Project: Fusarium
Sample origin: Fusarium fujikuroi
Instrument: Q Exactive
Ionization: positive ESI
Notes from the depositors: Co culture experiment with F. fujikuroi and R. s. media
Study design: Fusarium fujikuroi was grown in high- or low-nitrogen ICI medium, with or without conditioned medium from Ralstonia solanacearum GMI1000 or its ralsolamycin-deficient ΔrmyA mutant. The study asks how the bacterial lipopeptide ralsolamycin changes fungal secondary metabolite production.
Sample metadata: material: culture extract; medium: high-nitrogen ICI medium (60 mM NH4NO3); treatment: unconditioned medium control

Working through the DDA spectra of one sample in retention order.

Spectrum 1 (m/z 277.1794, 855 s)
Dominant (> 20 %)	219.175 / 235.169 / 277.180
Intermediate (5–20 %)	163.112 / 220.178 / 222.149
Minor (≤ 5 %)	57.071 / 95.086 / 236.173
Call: Ion formula C17H25O3+; adduct and structure open.
Peak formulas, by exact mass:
m/z 277.180 C17H25O3+ (precursor)
m/z 235.169 C15H23O2+
m/z 219.175 C15H23O+
m/z 163.112 C11H15O+

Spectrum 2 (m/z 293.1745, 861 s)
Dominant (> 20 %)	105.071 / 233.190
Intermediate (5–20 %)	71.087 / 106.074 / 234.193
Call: Likely formula C17H24O4 ([M+H]+, ion C17H25O4+).
Peak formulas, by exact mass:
m/z 105.071 C8H9+
m/z 71.087 C5H11+

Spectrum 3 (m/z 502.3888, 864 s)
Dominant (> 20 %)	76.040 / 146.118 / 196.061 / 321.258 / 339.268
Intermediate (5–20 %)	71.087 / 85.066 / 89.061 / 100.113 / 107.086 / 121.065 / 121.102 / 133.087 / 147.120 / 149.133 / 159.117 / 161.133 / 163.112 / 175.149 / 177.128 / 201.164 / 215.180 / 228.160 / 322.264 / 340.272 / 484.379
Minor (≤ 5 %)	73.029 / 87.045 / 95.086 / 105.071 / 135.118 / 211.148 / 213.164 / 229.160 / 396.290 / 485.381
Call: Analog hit: Leucine conjugated chenodeoxycholic acid | CC(C)CC(NC(=O)CCC(C)C1CCC2C3C(O)CC4CC(O)CCC4(C)C3CCC12C)C(=O)O | [M+H-H2O]+ | delta +14.0157 | +CH2. 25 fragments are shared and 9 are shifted. Ion formula C31H52NO4+. The link is tentative.
Peak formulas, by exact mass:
m/z 484.379 C31H50NO3+
m/z 339.268 C24H35O+
m/z 229.160 C16H21O+
m/z 228.160 C12H22NO3+
m/z 215.180 C16H23+
m/z 213.164 C16H21+
m/z 211.148 C16H19+
m/z 201.164 C15H21+
m/z 177.128 C12H17O+
m/z 175.149 C13H19+
m/z 163.112 C11H15O+
m/z 161.133 C12H17+
m/z 159.117 C12H15+
m/z 149.133 C11H17+
m/z 146.118 C7H16NO2+
m/z 135.118 C10H15+
m/z 121.102 C9H13+
m/z 107.086 C8H11+
m/z 105.071 C8H9+
m/z 100.113 C6H14N+
m/z 95.086 C7H11+
m/z 85.066 C5H9O+

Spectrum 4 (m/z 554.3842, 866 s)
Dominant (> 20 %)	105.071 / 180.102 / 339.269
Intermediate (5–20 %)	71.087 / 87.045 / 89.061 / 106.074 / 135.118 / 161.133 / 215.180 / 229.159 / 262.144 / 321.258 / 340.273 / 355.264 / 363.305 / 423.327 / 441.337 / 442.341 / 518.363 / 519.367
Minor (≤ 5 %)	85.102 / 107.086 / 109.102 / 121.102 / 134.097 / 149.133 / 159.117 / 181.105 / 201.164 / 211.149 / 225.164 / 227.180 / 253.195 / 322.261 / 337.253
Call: Likely formula C34H51NO5 ([M+H]+, ion C34H52NO5+). Class: Steroids and steroid derivatives.
Peak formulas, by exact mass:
m/z 518.363 C34H48NO3+
m/z 441.337 C29H45O3+
m/z 423.327 C29H43O2+
m/z 363.305 C27H39+
m/z 355.264 C24H35O2+
m/z 339.269 C24H35O+
m/z 337.253 C24H33O+
m/z 321.258 C24H33+
m/z 262.144 C15H20NO3+
m/z 229.159 C16H21O+
m/z 227.180 C17H23+
m/z 225.164 C17H21+
m/z 215.180 C16H23+
m/z 211.149 C16H19+
m/z 180.102 C10H14NO2+
m/z 161.133 C12H17+
m/z 135.118 C10H15+
m/z 134.097 C9H12N+
m/z 121.102 C9H13+
m/z 109.102 C8H13+
m/z 107.086 C8H11+
m/z 105.071 C8H9+
m/z 87.045 C4H7O2+
m/z 71.087 C5H11+
Possible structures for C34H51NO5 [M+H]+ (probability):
CC(CCC(=O)NCC(=O)OCCc1ccccc1)C1CCC2C3CCC4CC(O)CCC4(C)C3CC(O)C12C (in silico) 0.11
CC(CCC(=O)NCC(=O)OCCc1ccccc1)C1CCC2C3C(O)CC4CCCCC4(C)C3CC(O)C12C (in silico) 0.03
other 0.86

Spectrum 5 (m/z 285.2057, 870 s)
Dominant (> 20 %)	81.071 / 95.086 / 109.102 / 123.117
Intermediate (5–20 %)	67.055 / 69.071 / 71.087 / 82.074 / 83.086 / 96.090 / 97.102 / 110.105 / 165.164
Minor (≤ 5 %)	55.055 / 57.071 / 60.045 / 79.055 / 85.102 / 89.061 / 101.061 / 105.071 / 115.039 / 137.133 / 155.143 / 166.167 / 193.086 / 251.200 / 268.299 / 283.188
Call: Likely formula C16H28O4 ([M+H]+, ion C16H29O4+).
Peak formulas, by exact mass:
m/z 165.164 C12H21+
m/z 123.117 C9H15+
m/z 109.102 C8H13+
m/z 97.102 C7H13+
m/z 95.086 C7H11+
m/z 83.086 C6H11+
m/z 81.071 C6H9+
m/z 71.087 C5H11+
m/z 69.071 C5H9+
m/z 67.055 C5H7+
m/z 55.055 C4H7+

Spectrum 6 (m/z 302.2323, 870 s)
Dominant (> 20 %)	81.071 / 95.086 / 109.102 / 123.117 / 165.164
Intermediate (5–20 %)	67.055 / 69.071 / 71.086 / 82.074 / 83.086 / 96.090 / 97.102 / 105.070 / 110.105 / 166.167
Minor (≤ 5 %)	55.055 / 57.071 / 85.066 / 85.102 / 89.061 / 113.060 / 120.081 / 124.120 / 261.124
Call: Likely formula C16H28O4 ([M+NH4]+, ion C16H32NO4+).
Peak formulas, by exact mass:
m/z 165.164 C12H21+
m/z 123.117 C9H15+
m/z 109.102 C8H13+
m/z 105.070 C8H9+
m/z 97.102 C7H13+
m/z 95.086 C7H11+
m/z 83.086 C6H11+
m/z 81.071 C6H9+
m/z 71.086 C5H11+
m/z 69.071 C5H9+
m/z 67.055 C5H7+

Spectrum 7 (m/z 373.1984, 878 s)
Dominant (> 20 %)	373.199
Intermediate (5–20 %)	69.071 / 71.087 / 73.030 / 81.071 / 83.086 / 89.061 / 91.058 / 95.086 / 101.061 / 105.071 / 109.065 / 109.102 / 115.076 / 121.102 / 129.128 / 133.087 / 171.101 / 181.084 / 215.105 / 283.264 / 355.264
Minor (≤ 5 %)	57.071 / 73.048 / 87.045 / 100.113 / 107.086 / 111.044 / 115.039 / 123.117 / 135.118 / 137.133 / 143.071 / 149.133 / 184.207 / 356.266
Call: Likely formula C20H30O5 ([M+Na]+, ion C20H30NaO5+).
Peak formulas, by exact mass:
m/z 373.199 C20H30NaO5+ (precursor)
m/z 215.105 C12H16NaO2+
m/z 181.084 C8H14NaO3+
m/z 171.101 C9H15O3+
m/z 149.133 C11H17+
m/z 137.133 C10H17+
m/z 135.118 C10H15+
m/z 129.128 C8H17O+
m/z 123.117 C9H15+
m/z 121.102 C9H13+
m/z 115.076 C6H11O2+
m/z 115.039 C5H7O3+
m/z 111.044 C6H7O2+
m/z 109.102 C8H13+
m/z 109.065 C7H9O+
m/z 107.086 C8H11+
m/z 105.071 C8H9+
m/z 101.061 C5H9O2+
m/z 95.086 C7H11+
m/z 87.045 C4H7O2+
m/z 83.086 C6H11+
m/z 81.071 C6H9+
m/z 73.030 C3H5O2+
m/z 71.087 C5H11+
m/z 69.071 C5H9+
m/z 57.071 C4H9+

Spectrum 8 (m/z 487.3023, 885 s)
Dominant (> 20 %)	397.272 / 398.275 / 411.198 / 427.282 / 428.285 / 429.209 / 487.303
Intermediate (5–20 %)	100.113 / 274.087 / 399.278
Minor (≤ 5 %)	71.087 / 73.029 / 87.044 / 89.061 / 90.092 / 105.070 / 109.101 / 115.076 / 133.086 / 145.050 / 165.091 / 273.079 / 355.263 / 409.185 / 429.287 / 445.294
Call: Likely formula C27H44O6 ([M+Na]+, ion C27H44NaO6+).
Peak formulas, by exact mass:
m/z 487.303 C27H44NaO6+ (precursor)
m/z 445.294 C25H42NaO5+
m/z 427.282 C25H40NaO4+
m/z 397.272 C24H38NaO3+

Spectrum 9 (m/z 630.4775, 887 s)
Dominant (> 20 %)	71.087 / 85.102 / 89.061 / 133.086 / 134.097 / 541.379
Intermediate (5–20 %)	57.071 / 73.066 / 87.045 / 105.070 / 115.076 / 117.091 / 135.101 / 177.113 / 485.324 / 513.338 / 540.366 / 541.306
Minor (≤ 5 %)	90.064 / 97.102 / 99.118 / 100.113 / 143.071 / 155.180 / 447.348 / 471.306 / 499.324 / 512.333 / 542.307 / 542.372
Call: Ion formula C31H68NO11+; adduct and structure open.
Peak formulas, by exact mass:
m/z 177.113 C8H17O4+
m/z 133.086 C6H13O3+
m/z 117.091 C6H13O2+
m/z 115.076 C6H11O2+
m/z 105.070 C8H9+
m/z 99.118 C7H15+
m/z 89.061 C4H9O2+
m/z 87.045 C4H7O2+
m/z 85.102 C6H13+
m/z 73.066 C4H9O+
m/z 71.087 C5H11+
m/z 57.071 C4H9+

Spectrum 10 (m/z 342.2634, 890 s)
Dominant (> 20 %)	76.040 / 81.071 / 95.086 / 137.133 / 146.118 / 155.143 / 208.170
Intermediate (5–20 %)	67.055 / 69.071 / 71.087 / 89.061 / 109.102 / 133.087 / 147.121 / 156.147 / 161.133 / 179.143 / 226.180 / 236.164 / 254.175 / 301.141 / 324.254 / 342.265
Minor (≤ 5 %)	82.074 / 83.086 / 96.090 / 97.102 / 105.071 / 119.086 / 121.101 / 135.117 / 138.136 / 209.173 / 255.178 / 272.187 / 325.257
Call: Ion formula C19H36NO4+; adduct and structure open.
Peak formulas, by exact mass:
m/z 342.265 C19H36NO4+ (precursor)
m/z 324.254 C19H34NO3+
m/z 272.187 C14H26NO4+
m/z 254.175 C14H24NO3+
m/z 226.180 C13H24NO2+
m/z 208.170 C13H22NO+
m/z 179.143 C12H19O+
m/z 161.133 C12H17+
m/z 155.143 C10H19O+
m/z 146.118 C7H16NO2+
m/z 137.133 C10H17+
m/z 109.102 C8H13+
m/z 105.071 C8H9+
m/z 95.086 C7H11+
m/z 81.071 C6H9+
m/z 76.040 C2H6NO2+
m/z 71.087 C5H11+
m/z 69.071 C5H9+
m/z 67.055 C5H7+

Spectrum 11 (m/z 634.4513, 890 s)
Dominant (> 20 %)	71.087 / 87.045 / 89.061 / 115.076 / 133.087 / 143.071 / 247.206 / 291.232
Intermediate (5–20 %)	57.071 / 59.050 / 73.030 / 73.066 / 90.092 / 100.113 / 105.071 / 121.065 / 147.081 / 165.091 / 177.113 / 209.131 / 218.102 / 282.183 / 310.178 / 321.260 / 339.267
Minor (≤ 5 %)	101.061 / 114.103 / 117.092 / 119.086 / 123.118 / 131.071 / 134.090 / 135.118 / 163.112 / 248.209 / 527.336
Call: Nonoxynol-9, CCCCCCCCCc1ccc(OCCOCCOCCOCCOCCOCCOCCOCCOCCO)cc1 or a close isomer (C33H60O10, [M+NH4]+).
Peak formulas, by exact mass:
m/z 321.260 C24H33+
m/z 291.232 C19H31O2+
m/z 247.206 C17H27O+
m/z 218.102 C9H16NO5+
m/z 177.113 C8H17O4+
m/z 165.091 C10H13O2+
m/z 147.081 C10H11O+
m/z 133.087 C6H13O3+
m/z 121.065 C8H9O+
m/z 115.076 C6H11O2+
m/z 105.071 C8H9+
m/z 89.061 C4H9O2+
m/z 87.045 C4H7O2+
m/z 73.066 C4H9O+
m/z 73.030 C3H5O2+
m/z 71.087 C5H11+
m/z 59.050 C3H7O+
m/z 57.071 C4H9+
Possible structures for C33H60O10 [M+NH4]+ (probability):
Nonoxynol-9, CCCCCCCCCc1ccc(OCCOCCOCCOCCOCCOCCOCCOCCOCCO)cc1 0.22
other 0.78

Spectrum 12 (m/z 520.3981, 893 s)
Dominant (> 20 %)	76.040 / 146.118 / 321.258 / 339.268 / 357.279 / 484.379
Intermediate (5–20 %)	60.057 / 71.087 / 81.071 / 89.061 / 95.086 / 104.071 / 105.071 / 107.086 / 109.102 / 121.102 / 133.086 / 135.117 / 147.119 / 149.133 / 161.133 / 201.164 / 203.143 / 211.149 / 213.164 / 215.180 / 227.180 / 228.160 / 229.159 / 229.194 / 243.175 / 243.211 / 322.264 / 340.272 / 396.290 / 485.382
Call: Level 3: related to the [M+H]+ ion of Val-DCA, CC(C)C(NC(=O)CCC(C)C1CCC2C3CCC4CC(O)CCC4(C)C3CC(O)C12C)C(=O)O, with +C2H4 (+28.0313 Da). (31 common, 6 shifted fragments) That gives C31H53NO5 ([M+H]+). Treat the relationship as a lead only.
Peak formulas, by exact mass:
m/z 484.379 C31H50NO3+
m/z 243.211 C18H27+
m/z 243.175 C17H23O+
m/z 229.159 C16H21O+
m/z 228.160 C12H22NO3+
m/z 227.180 C17H23+
m/z 215.180 C16H23+
m/z 213.164 C16H21+
m/z 211.149 C16H19+
m/z 203.143 C14H19O+
m/z 201.164 C15H21+
m/z 161.133 C12H17+
m/z 149.133 C11H17+
m/z 146.118 C7H16NO2+
m/z 135.117 C10H15+
m/z 121.102 C9H13+
m/z 109.102 C8H13+
m/z 107.086 C8H11+
m/z 105.071 C8H9+
m/z 95.086 C7H11+
m/z 81.071 C6H9+

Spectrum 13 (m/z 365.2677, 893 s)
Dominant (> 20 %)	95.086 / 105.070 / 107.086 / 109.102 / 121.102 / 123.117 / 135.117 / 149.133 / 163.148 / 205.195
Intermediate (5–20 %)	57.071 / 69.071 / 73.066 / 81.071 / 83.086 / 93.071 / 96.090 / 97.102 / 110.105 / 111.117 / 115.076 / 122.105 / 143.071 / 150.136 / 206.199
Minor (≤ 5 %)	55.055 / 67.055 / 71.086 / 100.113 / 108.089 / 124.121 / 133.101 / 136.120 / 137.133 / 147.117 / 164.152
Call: Likely formula C22H36O4 ([M+H]+, ion C22H37O4+).
Peak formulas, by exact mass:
m/z 205.195 C15H25+
m/z 163.148 C12H19+
m/z 149.133 C11H17+
m/z 147.117 C11H15+
m/z 135.117 C10H15+
m/z 123.117 C9H15+
m/z 121.102 C9H13+
m/z 115.076 C6H11O2+
m/z 111.117 C8H15+
m/z 109.102 C8H13+
m/z 107.086 C8H11+
m/z 105.070 C8H9+
m/z 97.102 C7H13+
m/z 95.086 C7H11+
m/z 93.071 C7H9+
m/z 83.086 C6H11+
m/z 81.071 C6H9+
m/z 73.066 C4H9O+
m/z 69.071 C5H9+
m/z 57.071 C4H9+
m/z 55.055 C4H7+

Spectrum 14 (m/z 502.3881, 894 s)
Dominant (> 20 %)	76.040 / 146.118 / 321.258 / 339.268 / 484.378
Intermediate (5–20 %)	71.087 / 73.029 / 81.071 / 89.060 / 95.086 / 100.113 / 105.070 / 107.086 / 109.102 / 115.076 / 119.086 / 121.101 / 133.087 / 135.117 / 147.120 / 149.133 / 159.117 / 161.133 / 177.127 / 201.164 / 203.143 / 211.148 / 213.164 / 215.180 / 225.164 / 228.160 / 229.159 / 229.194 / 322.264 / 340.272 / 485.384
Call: Level 3: related to the [M+H-H2O]+ ion of Ala-DCA, CC(NC(=O)CCC(C)C1CCC2C3CCC4CC(O)CCC4(C)C3CC(O)C12C)C(=O)O, with +C4H8 (+56.0626 Da). (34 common, 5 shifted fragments) That gives C31H52NO4+. The scaffold is a hypothesis.
Peak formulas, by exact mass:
m/z 484.378 C31H50NO3+
m/z 339.268 C24H35O+
m/z 229.159 C16H21O+
m/z 228.160 C12H22NO3+
m/z 225.164 C17H21+
m/z 215.180 C16H23+
m/z 213.164 C16H21+
m/z 211.148 C16H19+
m/z 203.143 C14H19O+
m/z 201.164 C15H21+
m/z 177.127 C12H17O+
m/z 161.133 C12H17+
m/z 159.117 C12H15+
m/z 149.133 C11H17+
m/z 146.118 C7H16NO2+
m/z 135.117 C10H15+
m/z 121.101 C9H13+
m/z 119.086 C9H11+
m/z 109.102 C8H13+
m/z 107.086 C8H11+
m/z 105.070 C8H9+
m/z 95.086 C7H11+
m/z 81.071 C6H9+

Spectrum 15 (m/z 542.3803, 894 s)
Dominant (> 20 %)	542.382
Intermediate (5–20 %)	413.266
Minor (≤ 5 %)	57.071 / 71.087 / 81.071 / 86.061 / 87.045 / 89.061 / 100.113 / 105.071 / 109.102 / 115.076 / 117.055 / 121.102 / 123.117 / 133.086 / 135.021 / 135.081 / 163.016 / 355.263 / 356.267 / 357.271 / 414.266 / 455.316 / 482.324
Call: Likely formula C31H53NO5 ([M+Na]+, ion C31H53NNaO5+). Another ion of the same compound would help confirm this.
Peak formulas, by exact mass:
m/z 542.382 C31H53NNaO5+ (precursor)
m/z 482.324 C28H45NNaO4+
m/z 413.266 C24H38NaO4+
m/z 135.081 C9H11O+
m/z 123.117 C9H15+
m/z 121.102 C9H13+
m/z 117.055 C5H9O3+
m/z 115.076 C6H11O2+
m/z 109.102 C8H13+
m/z 105.071 C8H9+
m/z 100.113 C6H14N+
m/z 87.045 C4H7O2+
m/z 86.061 C4H8NO+
m/z 81.071 C6H9+
m/z 71.087 C5H11+
m/z 57.071 C4H9+

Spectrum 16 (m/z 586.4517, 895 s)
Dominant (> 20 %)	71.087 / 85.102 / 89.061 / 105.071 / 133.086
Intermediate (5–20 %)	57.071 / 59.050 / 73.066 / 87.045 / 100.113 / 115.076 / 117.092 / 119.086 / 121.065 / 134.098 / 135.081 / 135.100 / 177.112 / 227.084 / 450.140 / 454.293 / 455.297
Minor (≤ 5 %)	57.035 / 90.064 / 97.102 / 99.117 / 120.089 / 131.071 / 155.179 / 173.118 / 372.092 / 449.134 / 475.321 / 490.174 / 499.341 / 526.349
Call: Ion formula C29H64NO10+; adduct and structure open.
Peak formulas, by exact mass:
m/z 177.112 C8H17O4+
m/z 135.081 C9H11O+
m/z 133.086 C6H13O3+
m/z 121.065 C8H9O+
m/z 119.086 C9H11+
m/z 117.092 C6H13O2+
m/z 115.076 C6H11O2+
m/z 105.071 C8H9+
m/z 99.117 C7H15+
m/z 89.061 C4H9O2+
m/z 87.045 C4H7O2+
m/z 85.102 C6H13+
m/z 73.066 C4H9O+
m/z 71.087 C5H11+
m/z 59.050 C3H7O+
m/z 57.071 C4H9+

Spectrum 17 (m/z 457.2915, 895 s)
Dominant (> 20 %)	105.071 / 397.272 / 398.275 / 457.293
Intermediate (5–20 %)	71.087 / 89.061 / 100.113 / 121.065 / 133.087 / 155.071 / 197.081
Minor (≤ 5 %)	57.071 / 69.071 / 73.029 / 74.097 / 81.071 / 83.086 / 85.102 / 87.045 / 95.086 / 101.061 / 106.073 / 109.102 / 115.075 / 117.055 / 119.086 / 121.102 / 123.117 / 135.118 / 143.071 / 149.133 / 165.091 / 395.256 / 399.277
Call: Likely formula C26H42O5 ([M+Na]+, ion C26H42NaO5+).
Peak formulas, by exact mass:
m/z 457.293 C26H42NaO5+ (precursor)
m/z 397.272 C24H38NaO3+
m/z 197.081 C10H13O4+
m/z 155.071 C8H11O3+
m/z 121.065 C8H9O+
m/z 115.075 C6H11O2+
m/z 109.102 C8H13+
m/z 105.071 C8H9+
m/z 95.086 C7H11+
m/z 87.045 C4H7O2+
m/z 85.102 C6H13+
m/z 71.087 C5H11+
m/z 69.071 C5H9+
m/z 57.071 C4H9+

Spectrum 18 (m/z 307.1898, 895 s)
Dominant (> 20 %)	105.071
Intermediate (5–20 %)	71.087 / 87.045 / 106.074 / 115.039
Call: Likely formula C18H26O4 ([M+H]+, ion C18H27O4+).
Peak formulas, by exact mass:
m/z 115.039 C5H7O3+
m/z 105.071 C8H9+
m/z 87.045 C4H7O2+
m/z 71.087 C5H11+
